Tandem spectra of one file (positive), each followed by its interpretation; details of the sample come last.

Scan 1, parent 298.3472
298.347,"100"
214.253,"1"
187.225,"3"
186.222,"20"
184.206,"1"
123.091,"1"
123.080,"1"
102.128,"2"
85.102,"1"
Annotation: Composition C20H44N+; not identified further. Retention time: 381 s.
Peak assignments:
- m/z 102.128 C6H16N+ (C14H28 lost)
- m/z 186.222 C12H28N+ (C8H16 lost)
- m/z 298.347 precursor

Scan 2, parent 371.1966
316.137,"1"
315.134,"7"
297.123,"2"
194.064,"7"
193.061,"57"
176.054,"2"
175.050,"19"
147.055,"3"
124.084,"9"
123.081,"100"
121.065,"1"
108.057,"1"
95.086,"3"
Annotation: Likely formula C21H26N2O4 ([M+H]+, ion C21H27N2O4+). Class: Benzene and substituted derivatives. Retention time: 386 s.
Peak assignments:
- m/z 123.081 C8H11O+
- m/z 175.050 C9H7N2O2+ (C12H20O2 lost)
- m/z 193.061 C9H9N2O3+ (C12H18O lost)
- m/z 315.134 C17H19N2O4+ (C4H8 lost)

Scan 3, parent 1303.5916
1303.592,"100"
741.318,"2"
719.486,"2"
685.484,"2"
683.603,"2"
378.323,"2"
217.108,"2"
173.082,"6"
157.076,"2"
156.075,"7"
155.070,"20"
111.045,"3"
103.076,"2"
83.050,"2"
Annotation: Not annotated. Retention time: 388 s.

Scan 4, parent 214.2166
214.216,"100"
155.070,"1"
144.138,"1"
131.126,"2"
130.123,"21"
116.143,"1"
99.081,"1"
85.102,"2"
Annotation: Likely formula C13H27NO ([M+H]+, ion C13H28NO+). Retention time: 388 s.
Peak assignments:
- m/z 85.102 C6H13+ (C7H15NO lost)
- m/z 130.123 C7H16NO+ (C6H12 lost)
- m/z 144.138 C8H18NO+ (C5H10 lost)
- m/z 214.216 precursor

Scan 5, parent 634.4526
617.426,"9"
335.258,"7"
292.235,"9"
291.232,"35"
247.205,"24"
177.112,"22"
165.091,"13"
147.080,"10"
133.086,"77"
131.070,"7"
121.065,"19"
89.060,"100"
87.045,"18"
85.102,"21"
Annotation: Putatively Nonoxynol-9 (C33H60O10, [M+NH4]+): CCCCCCCCCc1ccc(OCCOCCOCCOCCOCCOCCOCCOCCOCCO)cc1. Class: Phenol ethers. Retention time: 399 s.
Peak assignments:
- m/z 85.102 C6H13+ from *CCCCCC
- m/z 87.045 C4H7O2+
- m/z 89.060 C4H9O2+ from *CCOCCO
- m/z 121.065 C8H9O+
- m/z 131.070 C6H11O3+
- m/z 147.080 C10H11O+
- m/z 165.091 C10H13O2+
- m/z 177.112 C8H17O4+ from *CCOCCOCCOCCO
- m/z 247.205 C17H27O+ from *CCOc1ccc(CCCCCCCCC)cc1
- m/z 291.232 C19H31O2+ from *CCOCCOc1ccc(CCCCCCCCC)cc1
- m/z 335.258 C21H35O3+ from *CCOCCOCCOc1ccc(CCCCCCCCC)cc1
- m/z 617.426 C33H61O10+ (NH3 lost)

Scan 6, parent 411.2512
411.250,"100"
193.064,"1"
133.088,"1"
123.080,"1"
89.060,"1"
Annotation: Likely formula C24H36O4 ([M+Na]+, ion C24H36NaO4+). Class: Prenol lipids. This ion alone may not settle the call. Retention time: 411 s.
Peak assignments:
- m/z 123.080 C8H11O+
- m/z 193.064 C12H10NaO+
- m/z 411.250 precursor

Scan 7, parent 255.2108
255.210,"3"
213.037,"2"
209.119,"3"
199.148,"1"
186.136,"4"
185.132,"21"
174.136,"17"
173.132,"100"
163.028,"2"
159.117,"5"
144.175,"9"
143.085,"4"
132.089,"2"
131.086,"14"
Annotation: Composition C19H27+; not identified further. Retention time: 411 s.
Candidates, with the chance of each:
- 0.30 C=C1CCCC2(C)c3ccc(C(C)C)cc3CCC12 as [M+H]+
- 0.28 18-Norabieta-8,11,13-trien-4-ol, CC(C)c1ccc2c(c1)CCC1C(C)(O)CCCC21C as [M+H-H2O]+
- 0.06 C=C1CCC(C)C2c3ccc(C(C)C)cc3CCC12 as [M+H]+
- 0.05 CC1=CCC2(C)c3ccc(C(C)C)cc3CCC2C1 as [M+H]+
- 0.31 not listed
Peak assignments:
- m/z 131.086 C10H11+ (C9H16 lost)
- m/z 159.117 C12H15+ (C7H12 lost)
- m/z 173.132 C13H17+ (C6H10 lost)
- m/z 185.132 C14H17+ (C5H10 lost)
- m/z 255.210 precursor

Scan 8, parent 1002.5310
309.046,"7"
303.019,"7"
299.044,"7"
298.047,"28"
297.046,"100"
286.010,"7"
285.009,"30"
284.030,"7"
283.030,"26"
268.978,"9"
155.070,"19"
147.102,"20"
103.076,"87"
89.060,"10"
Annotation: Unassigned. Retention time: 424 s.

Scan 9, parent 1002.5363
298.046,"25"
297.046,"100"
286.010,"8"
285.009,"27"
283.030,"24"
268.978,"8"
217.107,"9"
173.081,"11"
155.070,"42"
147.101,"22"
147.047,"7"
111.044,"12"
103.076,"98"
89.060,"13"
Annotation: Unassigned. Retention time: 432 s.

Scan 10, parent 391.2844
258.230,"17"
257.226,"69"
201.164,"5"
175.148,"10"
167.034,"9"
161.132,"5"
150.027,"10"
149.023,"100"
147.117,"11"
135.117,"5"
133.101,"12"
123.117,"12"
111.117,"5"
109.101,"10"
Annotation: Likely formula C24H38O4 ([M+H]+, ion C24H39O4+). Retention time: 446 s.
Candidates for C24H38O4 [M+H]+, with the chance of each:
- 0.17 CC(C)C1=CC2=CCC3C(C)(C(=O)OCCOCCO)CCCC3(C)C2CC1
- 0.07 COCC(O)COC(=O)C1(C)CCCC2(C)C3CCC(C(C)C)=CC3=CCC12
- 0.04 CC(=O)OCC1CC23CCC1CC2C1(C)CCCC(C)(COC(C)=O)C1CC3
- 0.04 CC(C)C(=O)OCC1CC23CCC4C(C)(C(=O)O)CCCC4(C)C2CCC1C3
- 0.68 not listed
Peak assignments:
- m/z 109.101 C8H13+
- m/z 111.117 C8H15+
- m/z 123.117 C9H15+
- m/z 135.117 C10H15+
- m/z 147.117 C11H15+
- m/z 149.023 C8H5O3+
- m/z 161.132 C12H17+
- m/z 167.034 C8H7O4+
- m/z 175.148 C13H19+
- m/z 201.164 C15H21+ (C9H18O4 lost)
- m/z 257.226 C19H29+ (C5H10O4 lost)

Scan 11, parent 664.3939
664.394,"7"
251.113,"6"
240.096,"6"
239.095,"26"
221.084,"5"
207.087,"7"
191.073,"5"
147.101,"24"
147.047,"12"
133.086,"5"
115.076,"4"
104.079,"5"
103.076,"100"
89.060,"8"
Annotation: Unknown. Retention time: 456 s.

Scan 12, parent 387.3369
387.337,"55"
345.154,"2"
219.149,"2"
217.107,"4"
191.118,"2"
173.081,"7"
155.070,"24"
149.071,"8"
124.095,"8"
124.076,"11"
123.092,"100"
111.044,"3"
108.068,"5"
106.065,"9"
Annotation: Likely formula C25H42N2O ([M+H]+, ion C25H43N2O+). Retention time: 475 s.
Peak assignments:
- m/z 106.065 C7H8N+
- m/z 123.092 C7H11N2+
- m/z 124.076 C7H10NO+
- m/z 149.071 C8H9N2O+
- m/z 387.337 precursor

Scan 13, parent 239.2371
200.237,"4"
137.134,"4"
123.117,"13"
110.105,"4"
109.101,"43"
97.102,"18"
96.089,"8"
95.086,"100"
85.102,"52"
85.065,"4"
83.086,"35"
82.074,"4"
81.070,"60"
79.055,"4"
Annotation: Composition C16H31O+; not identified further. Class: Fatty Acyls. Retention time: 494 s.
Peak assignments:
- m/z 81.070 C6H9+ (C10H22O lost)
- m/z 83.086 C6H11+ (C10H20O lost)
- m/z 85.102 C6H13+ (C10H18O lost)
- m/z 95.086 C7H11+ (C9H20O lost)
- m/z 97.102 C7H13+ (C9H18O lost)
- m/z 109.101 C8H13+ (C8H18O lost)
- m/z 123.117 C9H15+ (C7H16O lost)

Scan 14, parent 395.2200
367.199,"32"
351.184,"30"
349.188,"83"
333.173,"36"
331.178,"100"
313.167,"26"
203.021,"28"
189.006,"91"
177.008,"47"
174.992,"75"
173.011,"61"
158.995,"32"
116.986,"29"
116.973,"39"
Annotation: Unassigned. Retention time: 495 s.

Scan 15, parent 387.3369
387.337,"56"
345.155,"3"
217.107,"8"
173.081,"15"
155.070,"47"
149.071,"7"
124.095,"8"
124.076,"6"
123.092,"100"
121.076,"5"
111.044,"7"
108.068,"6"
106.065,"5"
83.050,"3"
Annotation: Likely formula C25H42N2O ([M+H]+, ion C25H43N2O+). Class: Benzene and substituted derivatives. Retention time: 496 s.
Peak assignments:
- m/z 106.065 C7H8N+
- m/z 121.076 C7H9N2+
- m/z 123.092 C7H11N2+
- m/z 124.076 C7H10NO+
- m/z 149.071 C8H9N2O+
- m/z 387.337 precursor

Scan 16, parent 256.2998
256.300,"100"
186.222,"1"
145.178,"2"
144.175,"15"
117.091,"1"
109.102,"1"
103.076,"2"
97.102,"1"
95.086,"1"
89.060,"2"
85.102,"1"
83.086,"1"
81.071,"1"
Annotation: Composition C17H38N+; not identified further. Class: Organonitrogen compounds. Retention time: 498 s.
Peak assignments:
- m/z 83.086 C6H11+ (C11H27N lost)
- m/z 85.102 C6H13+ (C11H25N lost)
- m/z 97.102 C7H13+ (C10H25N lost)
- m/z 144.175 C9H22N+ (C8H16 lost)
- m/z 186.222 C12H28N+ (C5H10 lost)
- m/z 256.300 precursor

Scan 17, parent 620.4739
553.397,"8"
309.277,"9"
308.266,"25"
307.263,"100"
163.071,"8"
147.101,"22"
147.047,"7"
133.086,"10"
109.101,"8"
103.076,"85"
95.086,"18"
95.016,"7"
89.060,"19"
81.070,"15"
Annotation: Likely formula C33H62O9 ([M+NH4]+, ion C33H66NO9+). Retention time: 498 s.
Candidates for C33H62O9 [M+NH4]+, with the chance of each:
- 0.13 CCCCCC=CCC=CCCCCCCCC(=O)OCCOCCOCCOCCOCCOCCOCCOC (in silico)
- 0.87 not listed
Peak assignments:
- m/z 81.070 C6H9+
- m/z 95.086 C7H11+
- m/z 103.076 C5H11O2+
- m/z 109.101 C8H13+
- m/z 147.101 C7H15O3+
- m/z 307.263 C20H35O2+

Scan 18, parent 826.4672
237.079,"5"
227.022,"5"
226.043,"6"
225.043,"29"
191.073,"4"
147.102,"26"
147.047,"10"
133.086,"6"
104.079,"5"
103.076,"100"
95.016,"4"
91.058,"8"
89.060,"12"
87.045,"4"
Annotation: No annotation. Retention time: 508 s.

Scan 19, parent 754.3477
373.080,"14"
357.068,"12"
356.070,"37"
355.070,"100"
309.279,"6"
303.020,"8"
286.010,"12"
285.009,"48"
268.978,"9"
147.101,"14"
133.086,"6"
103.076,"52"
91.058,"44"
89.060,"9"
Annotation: No confident match or formula. Retention time: 515 s.

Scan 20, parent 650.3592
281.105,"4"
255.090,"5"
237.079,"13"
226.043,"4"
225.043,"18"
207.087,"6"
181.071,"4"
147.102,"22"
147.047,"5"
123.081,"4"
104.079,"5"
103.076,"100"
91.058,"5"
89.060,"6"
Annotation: Unassigned. Retention time: 516 s.

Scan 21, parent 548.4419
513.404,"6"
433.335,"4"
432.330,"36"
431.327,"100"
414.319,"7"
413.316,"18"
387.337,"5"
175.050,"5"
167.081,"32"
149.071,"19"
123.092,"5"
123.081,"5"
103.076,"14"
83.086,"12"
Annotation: Likely formula C32H54N2O4 ([M+NH4]+, ion C32H58N3O4+). Retention time: 517 s.
Peak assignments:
- m/z 83.086 C6H11+
- m/z 103.076 C5H11O2+
- m/z 123.081 C8H11O+
- m/z 123.092 C7H11N2+
- m/z 149.071 C8H9N2O+
- m/z 167.081 C8H11N2O2+
- m/z 175.050 C9H7N2O2+
- m/z 387.337 C25H43N2O+ (C7H15NO3 lost)
- m/z 431.327 C26H43N2O3+ (C6H15NO lost)
- m/z 513.404 C32H53N2O3+ (H2O + NH3 lost)

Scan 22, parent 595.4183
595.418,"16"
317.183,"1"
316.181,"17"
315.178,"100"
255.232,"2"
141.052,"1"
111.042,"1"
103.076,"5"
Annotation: Unassigned. Retention time: 536 s.

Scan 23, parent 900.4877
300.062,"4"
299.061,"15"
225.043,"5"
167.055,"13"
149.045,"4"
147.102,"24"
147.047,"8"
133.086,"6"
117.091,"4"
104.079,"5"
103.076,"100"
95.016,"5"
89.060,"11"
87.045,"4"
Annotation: Unassigned. Retention time: 552 s.

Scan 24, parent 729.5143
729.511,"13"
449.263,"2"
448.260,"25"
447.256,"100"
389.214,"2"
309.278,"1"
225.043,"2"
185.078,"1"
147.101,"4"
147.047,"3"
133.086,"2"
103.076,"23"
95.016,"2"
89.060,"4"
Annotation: Not annotated. Retention time: 554 s.

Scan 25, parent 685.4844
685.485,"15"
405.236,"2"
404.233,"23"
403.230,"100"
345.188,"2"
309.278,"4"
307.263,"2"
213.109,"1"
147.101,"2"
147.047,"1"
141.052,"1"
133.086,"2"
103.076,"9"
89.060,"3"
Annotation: Unknown. Retention time: 555 s.

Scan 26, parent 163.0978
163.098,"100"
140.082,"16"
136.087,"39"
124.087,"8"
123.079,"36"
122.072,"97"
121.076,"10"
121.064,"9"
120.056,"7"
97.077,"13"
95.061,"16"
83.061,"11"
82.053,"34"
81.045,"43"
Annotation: Composition C8H11N4+; not identified further. Retention time: 597 s.
Peak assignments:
- m/z 81.045 C4H5N2+ (C4H6N2 lost)
- m/z 83.061 C4H7N2+ (C4H4N2 lost)
- m/z 95.061 C5H7N2+ (C3H4N2 lost)
- m/z 97.077 C5H9N2+ (C3H2N2 lost)
- m/z 120.056 C6H6N3+ (C2H5N lost)
- m/z 121.076 C7H9N2+ (CH2N2 lost)
- m/z 122.072 C6H8N3+ (C2H3N lost)
- m/z 124.087 C6H10N3+ (C2HN lost)
- m/z 136.087 C7H10N3+ (HCN lost)
- m/z 163.098 precursor

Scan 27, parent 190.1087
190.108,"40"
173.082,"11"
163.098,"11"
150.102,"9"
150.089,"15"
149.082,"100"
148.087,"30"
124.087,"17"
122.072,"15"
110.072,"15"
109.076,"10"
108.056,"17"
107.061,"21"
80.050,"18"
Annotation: Composition C9H12N5+; not identified further. Retention time: 611 s.
Peak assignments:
- m/z 80.050 C5H6N+ (C4H6N4 lost)
- m/z 107.061 C6H7N2+ (C3H5N3 lost)
- m/z 108.056 C5H6N3+ (C4H6N2 lost)
- m/z 109.076 C6H9N2+ (C3H3N3 lost)
- m/z 110.072 C5H8N3+ (C4H4N2 lost)
- m/z 122.072 C6H8N3+ (C3H4N2 lost)
- m/z 124.087 C6H10N3+ (C3H2N2 lost)
- m/z 148.087 C8H10N3+ (CH2N2 lost)
- m/z 149.082 C7H9N4+ (C2H3N lost)
- m/z 150.102 C8H12N3+ (CN2 lost)
- m/z 163.098 C8H11N4+ (HCN lost)
- m/z 173.082 C9H9N4+ (NH3 lost)
- m/z 190.108 precursor

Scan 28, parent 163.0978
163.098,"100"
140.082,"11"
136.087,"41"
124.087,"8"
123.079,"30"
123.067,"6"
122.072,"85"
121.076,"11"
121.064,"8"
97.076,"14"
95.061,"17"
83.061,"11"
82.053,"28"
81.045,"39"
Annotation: Composition C8H11N4+; not identified further. Retention time: 624 s.
Peak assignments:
- m/z 81.045 C4H5N2+ (C4H6N2 lost)
- m/z 83.061 C4H7N2+ (C4H4N2 lost)
- m/z 95.061 C5H7N2+ (C3H4N2 lost)
- m/z 97.076 C5H9N2+ (C3H2N2 lost)
- m/z 121.076 C7H9N2+ (CH2N2 lost)
- m/z 122.072 C6H8N3+ (C2H3N lost)
- m/z 123.067 C5H7N4+ (C3H4 lost)
- m/z 124.087 C6H10N3+ (C2HN lost)
- m/z 136.087 C7H10N3+ (HCN lost)
- m/z 163.098 precursor

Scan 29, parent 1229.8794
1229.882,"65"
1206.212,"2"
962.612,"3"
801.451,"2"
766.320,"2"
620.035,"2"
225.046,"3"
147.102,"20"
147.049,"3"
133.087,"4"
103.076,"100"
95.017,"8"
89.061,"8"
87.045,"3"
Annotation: Not annotated. Retention time: 636 s.

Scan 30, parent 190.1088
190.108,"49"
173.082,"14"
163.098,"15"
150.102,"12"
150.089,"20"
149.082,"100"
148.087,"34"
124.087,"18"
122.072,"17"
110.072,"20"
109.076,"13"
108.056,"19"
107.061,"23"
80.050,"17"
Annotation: Composition C9H12N5+; not identified further. Retention time: 636 s.
Peak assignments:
- m/z 80.050 C5H6N+ (C4H6N4 lost)
- m/z 107.061 C6H7N2+ (C3H5N3 lost)
- m/z 108.056 C5H6N3+ (C4H6N2 lost)
- m/z 109.076 C6H9N2+ (C3H3N3 lost)
- m/z 110.072 C5H8N3+ (C4H4N2 lost)
- m/z 122.072 C6H8N3+ (C3H4N2 lost)
- m/z 124.087 C6H10N3+ (C3H2N2 lost)
- m/z 148.087 C8H10N3+ (CH2N2 lost)
- m/z 149.082 C7H9N4+ (C2H3N lost)
- m/z 150.102 C8H12N3+ (CN2 lost)
- m/z 163.098 C8H11N4+ (HCN lost)
- m/z 173.082 C9H9N4+ (NH3 lost)
- m/z 190.108 precursor

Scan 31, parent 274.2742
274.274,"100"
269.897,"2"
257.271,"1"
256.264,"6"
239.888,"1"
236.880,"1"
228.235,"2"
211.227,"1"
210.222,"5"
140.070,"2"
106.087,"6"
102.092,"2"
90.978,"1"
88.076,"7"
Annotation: Tentative composition C16H36NO2+. Retention time: 651 s.
Candidates, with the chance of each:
- 0.13 Lauryldiethanolamine, CCCCCCCCCCCCN(CCO)CCO as [M+H]+
- 0.06 Palmitic acid, CCCCCCCCCCCCCCCC(=O)O as [M+NH4]+
- 0.81 not listed
Peak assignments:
- m/z 88.076 C4H10NO+ (C12H26O lost)
- m/z 102.092 C5H12NO+ (C11H24O lost)
- m/z 106.087 C4H12NO2+ (C12H24 lost)
- m/z 210.222 C14H28N+ (C2H8O2 lost)
- m/z 228.235 C14H30NO+ (C2H6O lost)
- m/z 256.264 C16H34NO+ (H2O lost)
- m/z 274.274 precursor

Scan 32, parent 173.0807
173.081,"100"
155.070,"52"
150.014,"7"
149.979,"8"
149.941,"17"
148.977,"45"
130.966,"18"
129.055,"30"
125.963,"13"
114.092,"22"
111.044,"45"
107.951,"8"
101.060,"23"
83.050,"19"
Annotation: Composition C8H13O4+; not identified further. May be an in-source fragment. Retention time: 701 s.
Peak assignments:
- m/z 83.050 C5H7O+ (C3H6O3 lost)
- m/z 101.060 C5H9O2+ (C3H4O2 lost)
- m/z 111.044 C6H7O2+ (C2H6O2 lost)
- m/z 129.055 C6H9O3+ (C2H4O lost)
- m/z 173.081 precursor

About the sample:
Species: Homo sapiens
Acquired on: Q Exactive
Study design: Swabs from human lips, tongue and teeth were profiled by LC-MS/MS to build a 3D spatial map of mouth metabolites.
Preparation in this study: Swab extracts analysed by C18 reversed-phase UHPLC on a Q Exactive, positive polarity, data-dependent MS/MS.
Method: C18 RP-UHPLC, Q Exactive, positive mode
Material: mouth swab
Dataset: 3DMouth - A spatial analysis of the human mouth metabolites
Tags: Human, Swab, Mouth, Teeth
